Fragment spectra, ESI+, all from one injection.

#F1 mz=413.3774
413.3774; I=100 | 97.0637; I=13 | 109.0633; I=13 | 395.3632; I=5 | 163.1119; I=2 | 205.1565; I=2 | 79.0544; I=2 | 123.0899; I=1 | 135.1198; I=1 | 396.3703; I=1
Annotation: Assigned ions: 395.3632 C29H47+, 97.0637 C6H9O+. Composition C29H49O+; not identified further. Likely class: Steroids and steroid derivatives. Confidence 0.96. RT = 572 s.
Possible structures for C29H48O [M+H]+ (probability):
- CCC1CC2=CC(=O)CCC2(C)C2CCC3(C)C(C(C)CCCC(C)C)CCC3C12: 0.10
- CC(C)CCCC(C)C1CCC2C3C(CCC12C)C1(C)CCC(=O)C=C1CC3(C)C: 0.07
- other: 0.83

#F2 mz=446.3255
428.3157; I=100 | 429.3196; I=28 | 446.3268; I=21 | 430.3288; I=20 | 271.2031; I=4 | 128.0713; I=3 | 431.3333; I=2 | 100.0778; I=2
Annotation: Fragment formulas: 428.3157 C27H42NO3+, 271.2031 C19H27O+. Composition C27H44NO4+; not identified further. Likely class: Steroids and steroid derivatives. Confidence 0.99. RT = 176 s

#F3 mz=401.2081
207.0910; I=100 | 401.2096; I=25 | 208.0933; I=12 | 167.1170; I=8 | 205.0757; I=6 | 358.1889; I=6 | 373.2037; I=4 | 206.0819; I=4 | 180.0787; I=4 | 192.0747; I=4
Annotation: Peaks explained: 207.0910 C14H11N2+, 205.0757 C14H9N2+, 167.1170 C9H15N2O+. Likely formula C23H24N6O ([M+H]+, ion C23H25N6O+). Confidence 0.94. RT = 205 s.
Possible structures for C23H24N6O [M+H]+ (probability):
- CCCCc1nc(C)cc(=O)n1Cc1ccc(-c2ccccc2-c2nn[nH]n2)cc1: 0.07
- CCCc1nc(CC)c(C=O)n1Cc1ccc(-c2ccccc2-c2nn[nH]n2)cc1: 0.06
- C=CCCC1=NC(=O)C(C)(C)N1Cc1ccc(-c2ccccc2-c2nn[nH]n2)cc1: 0.03
- other: 0.84

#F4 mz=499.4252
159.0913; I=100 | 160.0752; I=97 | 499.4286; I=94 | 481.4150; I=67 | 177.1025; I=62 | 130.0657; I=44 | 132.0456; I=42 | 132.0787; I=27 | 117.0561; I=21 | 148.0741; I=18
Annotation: Main product ions: 481.4150 C32H53N2O+, 177.1025 C10H13N2O+, 160.0752 C10H10NO+, 159.0913 C10H11N2+, 130.0657 C9H8N+. Tentative: N-behenoyl-5-hydroxytryptamide (C32H54N2O2, [M+H]+), CCCCCCCCCCCCCCCCCCCCCC(=O)NCCc1c[nH]c2ccc(O)cc12, or a close isomer. Chain, branch and double-bond positions are not determined. RT = 531 s

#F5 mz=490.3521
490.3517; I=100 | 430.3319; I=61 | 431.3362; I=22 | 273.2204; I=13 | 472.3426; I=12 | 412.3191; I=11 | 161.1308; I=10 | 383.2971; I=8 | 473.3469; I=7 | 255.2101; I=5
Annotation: Likely formula C29H47NO5 ([M+H]+, ion C29H48NO5+). Likely class: Steroids and steroid derivatives. Confidence 0.92. RT = 188 s.
Possible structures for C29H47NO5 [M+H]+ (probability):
- CC(=O)OC1CC(CO)CNC12OC1CC3C4CCC5CC(O)CCC5(C)C4CCC3(C)C1C2C (in silico): 0.15
- CC(=O)OC1CCC2(C)C(CCC3C2CCC2(C)C3CC3OC4(NCC(CO)CC4O)C(C)C32)C1 (in silico): 0.03
- other: 0.82

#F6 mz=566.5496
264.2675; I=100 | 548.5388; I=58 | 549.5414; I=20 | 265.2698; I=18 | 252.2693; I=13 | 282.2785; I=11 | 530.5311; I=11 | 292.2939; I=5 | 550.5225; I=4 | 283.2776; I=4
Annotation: Peaks explained: 548.5388 C36H70NO2+, 530.5311 C36H68NO+, 282.2785 C18H36NO+, 264.2675 C18H34N+, 252.2693 C17H34N+. Cer 18:1;O2/18:0, C36H71NO3, [M+H]+; ceramide by its class-specific fragments. Double-bond positions are not determined. RT = 505 s

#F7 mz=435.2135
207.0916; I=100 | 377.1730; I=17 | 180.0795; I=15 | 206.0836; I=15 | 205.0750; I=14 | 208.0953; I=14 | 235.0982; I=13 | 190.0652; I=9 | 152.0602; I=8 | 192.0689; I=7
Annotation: Peaks explained: 207.0916 C14H11N2+, 205.0750 C14H9N2+, 190.0652 C14H8N+, 180.0795 C13H10N+. Likely formula C23H26N6O3 ([M+H]+, ion C23H27N6O3+). Confidence 0.95. RT = 170 s

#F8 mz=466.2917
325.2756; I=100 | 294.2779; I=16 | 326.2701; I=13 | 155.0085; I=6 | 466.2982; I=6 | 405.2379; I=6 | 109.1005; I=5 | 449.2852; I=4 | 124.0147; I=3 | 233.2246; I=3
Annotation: Assigned ions: 405.2379 C20H38O6P+, 294.2779 C19H36NO+. Level 3: LPE 17:1 | C22H44NO7P | [M+H]+. RT = 278 s

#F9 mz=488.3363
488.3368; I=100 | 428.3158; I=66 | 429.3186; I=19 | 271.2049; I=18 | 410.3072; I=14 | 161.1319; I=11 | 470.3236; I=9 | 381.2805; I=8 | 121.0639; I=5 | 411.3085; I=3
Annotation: Fragment formulas: 428.3158 C27H42NO3+, 271.2049 C19H27O+. Likely formula C29H45NO5 ([M+H]+, ion C29H46NO5+). Likely class: Steroids and steroid derivatives. Confidence 0.96. RT = 195 s

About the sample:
Species: Homo sapiens
Acquired on: maXis
Sample: clinical group: healthy; material: feces; extract: methanol-water (1:1); method: reverse phase C18, ESI positive, maXis II
Study: twin study
Keywords: fecal, NAFLD, twins
Repository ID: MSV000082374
